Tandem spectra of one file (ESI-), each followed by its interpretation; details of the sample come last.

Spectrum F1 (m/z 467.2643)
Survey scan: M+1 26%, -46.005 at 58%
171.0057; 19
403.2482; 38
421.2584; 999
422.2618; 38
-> Composition C25H39O8-; not identified further. Likely class: Steroids and steroid derivatives. Confidence 1.00. Retention time: 4.4 min. CE 30.
Annotated peaks: 421.2584 = C24H37O6-

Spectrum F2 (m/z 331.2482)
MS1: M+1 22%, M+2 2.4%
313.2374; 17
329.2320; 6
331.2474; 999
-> Ion C18H35O5-, likely [M-H]- of C18H36O5; structure open. Confidence 1.00. Retention time: 4.4 min. CE 30.
Chance of each structure for C18H36O5 [M-H]-: Isophloionolic acid, O=C(O)CCCCCCCC(O)C(O)CCCCCCCCO (14%); O=C(O)CCCCCCCCC(O)C(O)CCCCCCCO (in silico) (3%); something else (83%)
Annotated peaks: 313.2374 = C18H33O4-; 331.2474 = precursor

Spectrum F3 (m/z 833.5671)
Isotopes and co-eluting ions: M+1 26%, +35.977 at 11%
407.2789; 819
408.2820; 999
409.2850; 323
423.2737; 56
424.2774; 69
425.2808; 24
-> Unknown. Retention time: 4.4 min. CE 30.

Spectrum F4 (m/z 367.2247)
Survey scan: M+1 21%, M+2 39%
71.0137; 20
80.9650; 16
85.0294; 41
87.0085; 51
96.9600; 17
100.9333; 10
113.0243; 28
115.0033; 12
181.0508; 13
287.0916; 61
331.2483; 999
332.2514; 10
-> Ion C18H36ClO5-, likely [M+Cl]- of C18H36O5; structure open. Likely class: Fatty Acyls. This ion alone may not settle the call. Confidence 0.93. Retention time: 4.4 min. CE 30.
Annotated peaks: 85.0294 = C4H5O2-; 87.0085 = C3H3O3-; 331.2483 = C18H35O5-

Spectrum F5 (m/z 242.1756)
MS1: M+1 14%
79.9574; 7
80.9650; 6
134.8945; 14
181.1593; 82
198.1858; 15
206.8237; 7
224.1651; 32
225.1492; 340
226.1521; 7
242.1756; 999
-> Ion C13H24NO3-, likely [M-H]- of C13H25NO3; structure open. Confidence 0.99. Retention time: 4.5 min. CE 30.
Chance of each structure for C13H25NO3 [M-H]-: 13-amino-13-oxotridecanoic acid, NC(=O)CCCCCCCCCCCC(=O)O (in silico) (17%); something else (83%)
Annotated peaks: 181.1593 = C12H21O-; 198.1858 = C12H24NO-; 224.1651 = C13H22NO2-; 225.1492 = C13H21O3-; 242.1756 = precursor

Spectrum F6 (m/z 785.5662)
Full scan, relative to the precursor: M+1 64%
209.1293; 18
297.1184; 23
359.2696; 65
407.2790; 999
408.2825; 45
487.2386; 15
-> No annotation. Retention time: 4.5 min. CE 30.

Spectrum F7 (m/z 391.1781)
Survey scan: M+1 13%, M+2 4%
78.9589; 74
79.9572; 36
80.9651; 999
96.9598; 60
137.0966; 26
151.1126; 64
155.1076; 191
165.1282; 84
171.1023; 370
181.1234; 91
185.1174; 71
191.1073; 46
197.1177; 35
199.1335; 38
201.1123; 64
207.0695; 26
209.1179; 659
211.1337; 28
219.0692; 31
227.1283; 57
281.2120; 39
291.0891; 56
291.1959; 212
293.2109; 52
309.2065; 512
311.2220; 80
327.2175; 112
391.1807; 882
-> Ion C18H31O7S-, likely [M-H]- of C18H32O7S; structure open. Confidence 0.93. Retention time: 4.5 min. CE 30.
Annotated peaks: 80.9651 = HO3S-; 96.9598 = HO4S-; 151.1126 = C10H15O-; 155.1076 = C9H15O2-; 165.1282 = C11H17O-; 171.1023 = C9H15O3-; 181.1234 = C11H17O2-; 185.1174 = C10H17O3-; 191.1073 = C12H15O2-; 201.1123 = C10H17O4-; 209.1179 = C12H17O3-; 227.1283 = C12H19O4-; 291.1959 = C18H27O3-; 293.2109 = C18H29O3-; 309.2065 = C18H29O4-; 311.2220 = C18H31O4-; 327.2175 = C18H31O5-; 391.1807 = precursor

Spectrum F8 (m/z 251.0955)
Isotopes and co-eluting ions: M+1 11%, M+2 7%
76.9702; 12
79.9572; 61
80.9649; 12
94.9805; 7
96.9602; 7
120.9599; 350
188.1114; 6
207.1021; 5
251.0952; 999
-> Ion C10H19O5S-, likely [M-H]- of C10H20O5S; structure open. Likely class: Organic sulfonic acids and derivatives. Confidence 0.99. Retention time: 4.5 min. CE 30.
Chance of each structure for C10H20O5S [M-H]-: 2-octoxy-2-oxoethanesulfonic acid, CCCCCCCCOC(=O)CS(=O)(=O)O (47%); 2-(6-methylheptoxy)-2-oxoethanesulfonic acid, CC(C)CCCCCOC(=O)CS(=O)(=O)O (6%); CCCCC(CC)COC(=O)CS(=O)(=O)O (in silico) (5%); something else (42%)
Annotated peaks: 120.9599 = C2HO4S-; 251.0952 = precursor

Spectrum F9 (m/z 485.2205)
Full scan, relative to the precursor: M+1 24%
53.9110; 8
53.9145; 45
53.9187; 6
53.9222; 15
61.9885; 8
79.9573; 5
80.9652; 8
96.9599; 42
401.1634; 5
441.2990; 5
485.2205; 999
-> Unknown. Retention time: 4.5 min. CE 30.

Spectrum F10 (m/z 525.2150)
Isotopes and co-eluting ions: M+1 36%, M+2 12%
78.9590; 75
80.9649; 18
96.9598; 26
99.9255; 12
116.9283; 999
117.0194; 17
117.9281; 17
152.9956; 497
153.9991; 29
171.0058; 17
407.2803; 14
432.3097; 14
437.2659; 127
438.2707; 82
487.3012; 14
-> Not annotated. Retention time: 4.5 min. CE 30.

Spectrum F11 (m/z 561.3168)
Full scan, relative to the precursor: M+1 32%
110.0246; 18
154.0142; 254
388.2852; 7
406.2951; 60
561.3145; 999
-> Composition C30H45N2O8-; not identified further. Confidence 0.95. Retention time: 4.5 min. CE 30.
Annotated peaks: 110.0246 = C5H4NO2-; 154.0142 = C6H4NO4-; 406.2951 = C24H40NO4-; 561.3145 = precursor

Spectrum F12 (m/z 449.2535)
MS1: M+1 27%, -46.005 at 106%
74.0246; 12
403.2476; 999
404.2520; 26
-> Composition C25H37O7-; not identified further. Confidence 0.98. Retention time: 4.6 min. CE 30.
Annotated peaks: 403.2476 = C24H35O5-

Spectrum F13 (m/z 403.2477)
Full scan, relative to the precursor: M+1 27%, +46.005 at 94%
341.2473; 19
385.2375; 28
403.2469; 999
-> Ion C24H35O5-, likely [M-H]- of C24H36O5; structure open. Confidence 0.99. Retention time: 4.6 min. CE 30.
Chance of each structure for C24H36O5 [M-H]-: 7alpha,12alpha-dihydroxy-3-oxochol-4-en-24-oate, CC(CCC(=O)O)C1CCC2C3C(O)CC4=CC(=O)CCC4(C)C3CC(O)C12C (10%); C=C1C(=CC=C2CCCC3(C)C2CCC3C(C)CC(O)C(=O)O)CC(O)CC1O (10%); 3alpha,11-Dihydroxy-12-oxo-5beta-chol-9(11)-en-24-oic Acid, CC(CCC(=O)O)C1CCC2C3CCC4CC(O)CCC4(C)C3=C(O)C(=O)C12C (8%); CC(CCC(=O)O)C1CC(=O)C2=C3CCC4CC(O)CCC4(C)C3CC(O)C21C (7%); 3alpha-Hydroxy-1,7-dioxo-5beta-cholan-24-oic Acid, CC(CCC(=O)O)C1CCC2C3C(=O)CC4CC(O)CC(=O)C4(C)C3CCC12C (5%); something else (60%)
Annotated peaks: 341.2473 = C23H33O2-; 385.2375 = C24H33O4-; 403.2469 = precursor

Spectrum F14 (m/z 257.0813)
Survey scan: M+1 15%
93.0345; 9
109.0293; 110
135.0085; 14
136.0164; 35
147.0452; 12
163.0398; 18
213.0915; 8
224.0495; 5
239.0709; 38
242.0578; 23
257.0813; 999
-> C15H14O4, [M-H]-: O-Desmethylangolensin or an isomer (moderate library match). c1cc(O)ccc1C(C)C(=O)c1ccc(O)cc1O. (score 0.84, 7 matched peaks). Retention time: 4.6 min. CE 30.
Annotated peaks: 109.0293 = C6H5O2-; 136.0164 = C7H4O3-•; 147.0452 = C9H7O2-; 163.0398 = C9H7O3-; 213.0915 = C14H13O2-; 239.0709 = C15H11O3-; 242.0578 = C14H10O4-•; 257.0813 = precursor

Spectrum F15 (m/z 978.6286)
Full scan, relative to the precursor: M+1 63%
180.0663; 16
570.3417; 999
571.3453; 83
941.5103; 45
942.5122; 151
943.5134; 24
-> Not annotated. Retention time: 4.6 min. CE 30.

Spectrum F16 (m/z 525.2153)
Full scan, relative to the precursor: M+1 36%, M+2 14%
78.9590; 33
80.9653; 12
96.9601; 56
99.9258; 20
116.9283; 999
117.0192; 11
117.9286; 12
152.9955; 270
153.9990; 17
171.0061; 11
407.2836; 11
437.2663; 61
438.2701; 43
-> Unassigned. Retention time: 4.7 min. CE 30.

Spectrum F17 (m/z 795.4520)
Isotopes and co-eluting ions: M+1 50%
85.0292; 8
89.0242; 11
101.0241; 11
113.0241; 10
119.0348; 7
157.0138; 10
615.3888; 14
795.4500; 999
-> Ion C42H67O14-, likely [M-H]- of C42H68O14; structure open. Confidence 0.99. Retention time: 4.7 min. CE 30.
Chance of each structure for C42H68O14 [M-H]-: Soyasaponin III, CC1(C)CC(O)C2(C)CCC3(C)C(=CCC4C5(C)CCC(OC6OC(C(=O)O)C(O)C(O)C6OC6OC(CO)C(O)C(O)C6O)C(C)(CO)C5CCC43C)C2C1 (30%); CC1(C)CCC2(CO)C(O)CC3(C)C(=CCC4C5(C)CCC(OC6OC(C(=O)O)C(O)C(O)C6OC6OC(CO)C(O)C(O)C6O)C(C)(C)C5CCC43C)C2C1 (5%); CC1(C)CCC2(CO)C(O)CC3(C)C(=CCC4C5(C)CCC(OC6OC(C(=O)O)C(O)C(OC7OC(CO)C(O)C(O)C7O)C6O)C(C)(C)C5CCC43C)C2C1 (4%); something else (61%)
Annotated peaks: 85.0292 = C4H5O2-; 89.0242 = C3H5O3-; 101.0241 = C4H5O3-; 113.0241 = C5H5O3-; 119.0348 = C4H7O4-; 157.0138 = C6H5O5-; 615.3888 = C36H55O8-; 795.4500 = precursor

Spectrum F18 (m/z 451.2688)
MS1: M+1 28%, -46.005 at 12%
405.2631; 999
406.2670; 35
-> Composition C25H39O7-; not identified further. Confidence 1.00. Retention time: 4.7 min. CE 30.
Annotated peaks: 405.2631 = C24H37O5-

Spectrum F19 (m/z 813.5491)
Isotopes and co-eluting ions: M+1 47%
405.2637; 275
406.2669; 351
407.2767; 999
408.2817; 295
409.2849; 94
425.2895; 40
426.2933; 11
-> Unassigned. Retention time: 4.8 min. CE 30.

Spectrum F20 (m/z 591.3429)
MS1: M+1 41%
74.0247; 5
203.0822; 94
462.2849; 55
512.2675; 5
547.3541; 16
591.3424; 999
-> Ion C35H47N2O6-, likely [M-H]- of C35H48N2O6; structure open. Confidence 0.99. Retention time: 4.8 min. CE 30.
Chance of each structure for C35H48N2O6 [M-H]-: CC(CCC(=O)NC(Cc1c[nH]c2ccccc12)C(=O)O)C1CCC2C3C(O)CC4CC(O)CCC4(C)C3CC(=O)C12C (in silico) (10%); CC(CCC(=O)NC(Cc1c[nH]c2ccccc12)C(=O)O)C1CCC2C3C(=O)C(O)C4CC(O)CCC4(C)C3CCC12C (in silico) (3%); something else (87%)
Annotated peaks: 74.0247 = C2H4NO2-; 203.0822 = C11H11N2O2-; 462.2849 = C26H40NO6-; 547.3541 = C34H47N2O4-; 591.3424 = precursor

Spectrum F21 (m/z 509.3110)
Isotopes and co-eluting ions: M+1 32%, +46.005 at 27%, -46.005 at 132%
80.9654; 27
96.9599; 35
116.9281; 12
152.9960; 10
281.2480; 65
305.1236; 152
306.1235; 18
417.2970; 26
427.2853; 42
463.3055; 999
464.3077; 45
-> Composition C28H45O8-; not identified further. Confidence 0.99. Retention time: 4.8 min. CE 30.
Annotated peaks: 281.2480 = C18H33O2-; 305.1236 = C13H21O8-; 427.2853 = C27H39O4-; 463.3055 = C27H43O6-

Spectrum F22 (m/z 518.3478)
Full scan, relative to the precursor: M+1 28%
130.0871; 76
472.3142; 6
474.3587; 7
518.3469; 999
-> Ion C30H48NO6-, likely [M-H]- of C30H49NO6; structure open. Confidence 0.98. Retention time: 4.8 min. CE 30.
Annotated peaks: 130.0871 = C6H12NO2-; 474.3587 = C29H48NO4-; 518.3469 = precursor

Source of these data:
Species: Mus musculus
MS platform: Thermo Orbitrap Exploris 120
Material: ileal contents
Treatment: saline control (gavage)
Strain: C57BL/6J
Extract: 80% methanol-water
Time: 8 weeks
Dose: 0 mg/kg
Title: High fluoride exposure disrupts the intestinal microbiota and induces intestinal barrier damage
